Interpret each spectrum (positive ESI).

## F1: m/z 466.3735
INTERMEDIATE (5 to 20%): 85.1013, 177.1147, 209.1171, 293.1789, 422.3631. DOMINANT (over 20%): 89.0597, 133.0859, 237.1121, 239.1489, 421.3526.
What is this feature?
Likely formula C24H48O7 ([M+NH4]+, ion C24H52NO7+). Class: Carboxylic acids and derivatives. Elutes at 344 s.
Annotated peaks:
  421.3526 C23H49O6+ (CH3NO lost)
  239.1489 C10H23O6+
  209.1171 C12H17O3+
  85.1013 C6H13+

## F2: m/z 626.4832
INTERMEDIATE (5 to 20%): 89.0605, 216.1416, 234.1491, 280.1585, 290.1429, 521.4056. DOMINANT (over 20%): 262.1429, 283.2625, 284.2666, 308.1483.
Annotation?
Unassigned. Elutes at 346 s.

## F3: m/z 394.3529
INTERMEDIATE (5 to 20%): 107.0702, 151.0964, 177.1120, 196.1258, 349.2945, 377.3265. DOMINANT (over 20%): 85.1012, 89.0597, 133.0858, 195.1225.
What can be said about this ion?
Likely formula C21H44O5 ([M+NH4]+, ion C21H48NO5+). Elutes at 333 s.
Annotated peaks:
  377.3265 C21H45O5+ (NH3 lost)
  349.2945 C19H41O5+ (C2H7N lost)
  195.1225 C8H19O5+
  151.0964 C6H15O4+
  107.0702 C4H11O3+
  85.1012 C6H13+
Structure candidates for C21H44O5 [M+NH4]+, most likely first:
  2-[2-[2-(2-tridecoxyethoxy)ethoxy]ethoxy]ethanol, CCCCCCCCCCCCCOCCOCCOCCOCCO, p=0.13
  2-[2-[2-(2-tridecan-7-yloxyethoxy)ethoxy]ethoxy]ethanol, CCCCCCC(CCCCCC)OCCOCCOCCOCCO, p=0.06
  CCCCCCCCCCCC(C)OCCOCCOCCOCCO (in silico), p=0.04
  not listed, p=0.77

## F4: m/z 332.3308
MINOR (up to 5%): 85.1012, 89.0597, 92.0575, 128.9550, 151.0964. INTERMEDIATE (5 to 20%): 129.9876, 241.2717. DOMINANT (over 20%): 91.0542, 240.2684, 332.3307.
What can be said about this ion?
[M]+ of C23H42N: Benzyl-dimethyl-tetradecylammonium, CCCCCCCCCCCCCC[N+](C)(C)Cc1ccccc1, or an isomer much like it. Class: Benzene and substituted derivatives. Elutes at 328 s.
Annotated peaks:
  332.3307 C23H42N+ precursor
  240.2684 C16H34N+ (C7H8 lost)
  91.0542 C7H7+
  85.1012 C6H13+
Structure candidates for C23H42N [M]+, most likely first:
  Benzyl-dimethyl-tetradecylammonium, CCCCCCCCCCCCCC[N+](C)(C)Cc1ccccc1, p=0.94
  not listed, p=0.06

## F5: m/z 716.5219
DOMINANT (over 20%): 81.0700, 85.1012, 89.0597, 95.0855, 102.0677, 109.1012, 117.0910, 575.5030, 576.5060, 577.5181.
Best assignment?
Composition C39H75NO8P+; not identified further. Elutes at 334 s.
Annotated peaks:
  577.5181 C37H69O4+
  575.5030 C37H67O4+
  117.0910 C6H13O2+
  109.1012 C8H13+
  95.0855 C7H11+
  85.1012 C6H13+
  81.0700 C6H9+

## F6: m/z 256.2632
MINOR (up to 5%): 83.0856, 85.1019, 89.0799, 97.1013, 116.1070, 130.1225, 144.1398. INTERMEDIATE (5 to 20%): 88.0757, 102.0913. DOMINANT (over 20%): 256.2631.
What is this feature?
[M+H]+ of C16H33NO. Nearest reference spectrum Palmitamide, CCCCCCCCCCCCCCCC(N)=O; the fit is partial, so an isomer is as likely. Branching and double-bond position are not determined by this spectrum. Elutes at 338 s.
Annotated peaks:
  256.2631 C16H34NO+ precursor
  130.1225 C7H16NO+
  116.1070 C6H14NO+
  102.0913 C5H12NO+
  97.1013 C7H13+
  88.0757 C4H10NO+
  85.1019 C6H13+
  83.0856 C6H11+

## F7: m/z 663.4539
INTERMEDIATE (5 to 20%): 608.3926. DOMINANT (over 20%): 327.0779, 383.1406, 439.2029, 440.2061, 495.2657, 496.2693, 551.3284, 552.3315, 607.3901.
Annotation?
C42H63O4P, [M+H]+: Tris(2,4-di-tert-butylphenyl)phosphate or an isomer (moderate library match). CC(C)(C)c1ccc(OP(=O)(Oc2ccc(C(C)(C)C)cc2C(C)(C)C)Oc2ccc(C(C)(C)C)cc2C(C)(C)C)c(C(C)(C)C)c1. Elutes at 366 s.
Annotated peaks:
  607.3901 C38H56O4P+ (C4H8 lost)
  551.3284 C34H48O4P+
  495.2657 C30H40O4P+
  439.2029 C26H32O4P+
  383.1406 C22H24O4P+
  327.0779 C18H16O4P+

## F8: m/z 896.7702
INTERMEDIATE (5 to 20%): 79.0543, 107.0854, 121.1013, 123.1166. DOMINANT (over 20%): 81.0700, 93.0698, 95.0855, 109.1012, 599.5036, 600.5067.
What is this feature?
Lipid: TG 54:6 (C57H98O6, [M+NH4]+). Only the total of carbons and double bonds is known. Elutes at 363 s.
Annotated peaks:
  599.5036 C39H67O4+
  123.1166 C9H15+
  121.1013 C9H13+
  109.1012 C8H13+
  107.0854 C8H11+
  95.0855 C7H11+
  93.0698 C7H9+
  81.0700 C6H9+
  79.0543 C6H7+

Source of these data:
Organism: Zea mays with Bacillus subtilis
MS platform: Q-Exactive
Preparation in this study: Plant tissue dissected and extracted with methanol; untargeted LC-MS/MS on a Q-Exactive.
Extract: methanol
Treatment: Bacillus subtilis inoculation
Material: corn plant tissue
Dataset: Corn-Bacillus Interaction V
Keywords: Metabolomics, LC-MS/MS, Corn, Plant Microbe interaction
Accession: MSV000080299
